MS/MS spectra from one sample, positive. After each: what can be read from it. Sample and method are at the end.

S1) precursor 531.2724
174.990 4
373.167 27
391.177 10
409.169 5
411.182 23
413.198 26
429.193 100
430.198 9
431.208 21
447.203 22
Unassigned. tR 6.7 min.

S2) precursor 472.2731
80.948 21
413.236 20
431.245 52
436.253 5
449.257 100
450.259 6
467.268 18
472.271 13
No annotation. tR 6.8 min.

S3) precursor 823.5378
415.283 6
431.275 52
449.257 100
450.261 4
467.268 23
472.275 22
No annotation. tR 6.8 min.

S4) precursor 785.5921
135.117 5 C10H15+
184.073 12 C9H12O4+•
195.138 5 C12H19O2+
215.179 8 C16H23+
221.154 6 C14H21O2+
243.211 5 C18H27+
247.169 5 C16H23O2+
321.257 7 C24H33+
339.268 11 C24H35O+
357.279 100 C24H37O2+
358.282 7
The ion is C48H81O8+. Estimated probability 1.00. tR 6.8 min.
Possible structures for C24H40O4 [2M+H]+ (probability): Deoxycholic acid, CC(CCC(=O)O)C1CCC2C3CCC4CC(O)CCC4(C)C3CC(O)C12C, p=0.30 | ChenoDeoxyCholic acid, CC(CCC(=O)O)C1CCC2C3C(O)CC4CC(O)CCC4(C)C3CCC12C, p=0.13 | Hyodeoxycholic acid, CC(CCC(=O)O)C1CCC2C3CC(O)C4CC(O)CCC4(C)C3CCC12C, p=0.05 | CC(CCC(=O)O)C1CCC2C3CCC4CC(O)CCC4(C)C3C(O)CC12C, p=0.04 | 1beta,3alpha-Dihydroxy-5beta-cholan-24-oic Acid, CC(CCC(=O)O)C1CCC2C3CCC4CC(O)CC(O)C4(C)C3CCC12C, p=0.03 | something else, p=0.45

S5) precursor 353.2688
67.054 29 C5H7+
81.070 51 C6H9+
93.070 24 C7H9+
95.086 44 C7H11+
107.086 27 C8H11+
109.101 39 C8H13+
119.086 12 C9H11+
121.101 29 C9H13+
123.117 25 C9H15+
131.086 16 C10H11+
133.101 14 C10H13+
135.117 42 C10H15+
145.101 18 C11H13+
147.116 12 C11H15+
149.132 27 C11H17+
159.117 15 C12H15+
161.132 13 C12H17+
163.148 16 C12H19+
173.132 23 C13H17+
187.148 15 C14H19+
243.210 18 C18H27+
261.221 100 C18H29O+ (C3H8O3 lost)
Lipid MG 18:3 (C21H36O4, [M+H]+); chains and positions are not fixed. Estimated probability 0.93. tR 6.8 min.

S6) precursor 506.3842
86.096 52 C5H12N+
107.085 5 C8H11+
120.081 16 C8H10N+
132.102 100 C6H14NO2+
135.117 5 C10H15+
166.086 34 C9H12NO2+
167.090 15
175.148 5 C13H19+
211.148 6 C16H19+
214.144 7 C11H20NO3+
215.179 18 C16H23+
225.163 5 C17H21+
227.180 6 C17H23+
229.159 13 C16H21O+
239.180 6 C18H23+
321.257 34
322.262 6
339.267 60
340.271 18
437.262 16
438.268 13
470.363 25 C30H48NO3+ (2 H2O lost)
C30H52NO5+; most likely C30H51NO5 as [M+H]+. No structure assigned. Estimated probability 0.95. tR 6.8 min.
Possible structures for C30H51NO5 [M+H]+ (probability): leucinodeoxycholic acid, CC(C)CC(NC(=O)CCC(C)C1CCC2C3CCC4CC(O)CCC4(C)C3CC(O)C12C)C(=O)O, p=0.49 | Ile-DCA, CCC(C)C(NC(=O)CCC(C)C1CCC2C3CCC4CC(O)CCC4(C)C3CC(O)C12C)C(=O)O, p=0.11 | Leucine conjugated chenodeoxycholic acid, CC(C)CC(NC(=O)CCC(C)C1CCC2C3C(O)CC4CC(O)CCC4(C)C3CCC12C)C(=O)O, p=0.03 | something else, p=0.37

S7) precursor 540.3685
120.081 41 C8H10N+
135.117 6 C10H15+
147.117 4 C11H15+
159.117 4 C12H15+
161.133 5 C12H17+
166.086 100 C9H12NO2+
167.090 4
201.164 4 C15H21+
211.148 5 C16H19+
215.179 9 C16H23+
225.164 4 C17H21+
227.179 4 C17H23+
229.159 6 C16H21O+
229.194 4
248.128 6 C14H18NO3+
321.258 24 C24H33+
339.268 30 C24H35O+
504.347 10 C33H46NO3+ (2 H2O lost)
C33H49NO5, seen as [M+H]+. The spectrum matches Phe-DCA, CC(CCC(=O)NC(Cc1ccccc1)C(=O)O)C1CCC2C3CCC4CC(O)CCC4(C)C3CC(O)C12C (MSI level 2). Ambiguous: Phe-HDCA (CC(CCC(=O)NC(Cc1ccccc1)C(=O)O)C1CCC2C3CC(O)C4CC(O)CCC4(C)C3CCC12C) fits too. tR 6.8 min.

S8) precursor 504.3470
107.085 6 C8H11+
120.081 51 C8H10N+
121.101 4 C9H13+
135.117 8 C10H15+
147.117 5 C11H15+
149.132 4 C11H17+
159.117 5 C12H15+
161.133 6 C12H17+
166.086 100 C9H12NO2+
201.164 5 C15H21+
211.148 9 C16H19+
213.164 5 C16H21+
215.179 11 C16H23+
225.163 6 C17H21+
227.179 5 C17H23+
229.159 8 C16H21O+
229.194 5 C17H25+
239.179 5 C18H23+
248.128 7 C14H18NO3+
297.221 5 C21H29O+
321.257 24 C24H33+
339.268 26 C24H35O+
Level 2: Phe-DCA | C33H49NO5 | [M+H-2H2O]+ | CC(CCC(=O)NC(Cc1ccccc1)C(=O)O)C1CCC2C3CCC4CC(O)CCC4(C)C3CC(O)C12C The spectrum does not separate it from Phenylalanine conjugated chenodeoxycholic acid (CC(CCC(=O)NC(Cc1ccccc1)C(=O)O)C1CCC2C3C(O)CC4CC(O)CCC4(C)C3CCC12C). tR 6.8 min.

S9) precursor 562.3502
188.068 14 C9H11NNaO2+
397.271 23 C24H38NaO3+
398.274 2
415.281 2 C24H40NaO4+
544.339 8 C33H47NNaO4+ (H2O lost)
545.344 1
562.350 100 precursor
Phe-DCA, CC(CCC(=O)NC(Cc1ccccc1)C(=O)O)C1CCC2C3CCC4CC(O)CCC4(C)C3CC(O)C12C or a close isomer (C33H49NO5, [M+Na]+). Estimated probability 0.97. tR 6.8 min.
Possible structures for C33H49NO5 [M+Na]+ (probability): Phe-DCA, CC(CCC(=O)NC(Cc1ccccc1)C(=O)O)C1CCC2C3CCC4CC(O)CCC4(C)C3CC(O)C12C, p=0.48 | Phenylalanine conjugated chenodeoxycholic acid, CC(CCC(=O)NC(Cc1ccccc1)C(=O)O)C1CCC2C3C(O)CC4CC(O)CCC4(C)C3CCC12C, p=0.06 | CC(CCC(=O)NC(Cc1ccccc1)C(=O)O)C1CCC2C3C(O)CC4CCCCC4(C)C3CC(O)C12C (in silico), p=0.04 | something else, p=0.42

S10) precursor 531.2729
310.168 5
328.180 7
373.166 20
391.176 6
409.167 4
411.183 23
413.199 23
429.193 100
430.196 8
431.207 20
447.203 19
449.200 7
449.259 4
Unknown. tR 6.9 min.

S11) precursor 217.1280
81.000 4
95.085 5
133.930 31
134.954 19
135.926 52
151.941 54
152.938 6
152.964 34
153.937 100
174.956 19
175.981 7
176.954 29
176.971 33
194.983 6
Not annotated. tR 6.9 min.

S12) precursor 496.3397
86.096 11 C5H12N+
104.107 73 C5H14NO+
184.073 100 C5H15NO4P+
Lipid: LPC 16:0 (C24H50NO7P, [M+H]+). Branching and the place of the chain on the backbone are not determined. tR 7.0 min.

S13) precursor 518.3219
86.096 19 C5H12N+
104.107 100 C5H14NO+
146.982 29 C2H5NaO4P+
313.274 14 C19H37O3+
449.256 5
459.248 69 C21H41NaO7P+ (C3H9N lost)
460.253 6
LPC 16:0, C24H50NO7P, [M+Na]+ (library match). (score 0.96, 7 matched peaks). tR 7.0 min.

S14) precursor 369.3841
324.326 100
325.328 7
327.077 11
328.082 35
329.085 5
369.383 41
No annotation. tR 7.0 min.

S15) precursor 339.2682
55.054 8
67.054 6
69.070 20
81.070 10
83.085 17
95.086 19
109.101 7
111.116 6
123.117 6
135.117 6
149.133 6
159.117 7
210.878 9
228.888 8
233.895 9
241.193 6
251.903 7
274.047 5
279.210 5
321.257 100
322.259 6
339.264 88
No confident match or formula. tR 7.1 min.

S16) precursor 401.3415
69.070 4 C5H9+
81.070 12 C6H9+
109.101 6 C8H13+
119.085 5 C9H11+
145.101 7 C11H13+
159.117 6 C12H15+
161.132 4 C12H17+
173.132 4 C13H17+
199.149 5
213.163 6 C16H21+
227.179 12 C17H23+
241.194 5
255.210 17 C19H27+
283.263 76 C18H35O2+
383.331 100 C27H43O+ (H2O lost)
The ion is C27H45O2+. Likely class: Steroids and steroid derivatives. Estimated probability 0.98. tR 7.1 min.

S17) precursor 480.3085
62.060 21 C2H8NO+
81.070 4 C6H9+
95.085 5 C7H11+
109.101 4 C8H13+
155.011 9 C3H8O5P+
308.295 10 C20H38NO+
339.289 100 C21H39O3+
340.292 5
LPE 18:1, C23H46NO7P, [M+H]+; lysophosphatidylethanolamine by its class-specific fragments. tR 7.1 min.

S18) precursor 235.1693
57.070 10 C4H9+
71.952 6
112.979 5
130.989 4
154.005 1
179.107 19 C11H15O2+ (C4H8 lost)
195.088 1
209.940 1
235.169 100 precursor
C15H23O2+; most likely C15H22O2 as [M+H]+. No structure assigned. Estimated probability 0.96. tR 7.2 min.
Possible structures for C15H22O2 [M+H]+ (probability): 3,5-Ditert-butyl-4-hydroxybenzaldehyde, CC(C)(C)c1cc(C=O)cc(C(C)(C)C)c1O, p=0.46 | 3,5-Di-tert-butylsalicylaldehyde, CC(C)(C)c1cc(C=O)c(O)c(C(C)(C)C)c1, p=0.08 | butan-2-yl 4-tert-butylbenzoate, CCC(C)OC(=O)c1ccc(C(C)(C)C)cc1, p=0.03 | something else, p=0.43

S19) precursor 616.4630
57.070 12 C4H9+
71.086 17 C5H11+
85.101 17 C6H13+
87.044 9 C4H7O2+
89.060 100 C4H9O2+
117.091 4 C6H13O2+
133.086 50 C6H13O3+
177.112 10 C8H17O4+
C30H66NO11+; most likely C30H62O11 as [M+NH4]+. No structure assigned. Estimated probability 0.99. tR 7.2 min.
Possible structures for C30H62O11 [M+NH4]+ (probability): CCCCCCCCCCOCCOCCOCCOCCOCCOCCOCCOCCOCCOCCO, p=0.46 | something else, p=0.54

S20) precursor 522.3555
86.096 12 C5H12N+
104.107 78 C5H14NO+
184.073 100 C5H15NO4P+
LPC 18:1, C26H52NO7P, [M+H]+; lysophosphatidylcholine by its class-specific fragments. tR 7.2 min.

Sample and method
Source given for the study: Mammalia
Mass spectrometer: Q Exactive
Study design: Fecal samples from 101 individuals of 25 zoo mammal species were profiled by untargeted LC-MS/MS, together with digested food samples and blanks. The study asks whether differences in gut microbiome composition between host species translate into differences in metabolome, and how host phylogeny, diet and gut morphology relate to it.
This injection: method: LC-MS/MS, Q Exactive, DDA; extract: 50% methanol; material: in vitro digested food
Dataset: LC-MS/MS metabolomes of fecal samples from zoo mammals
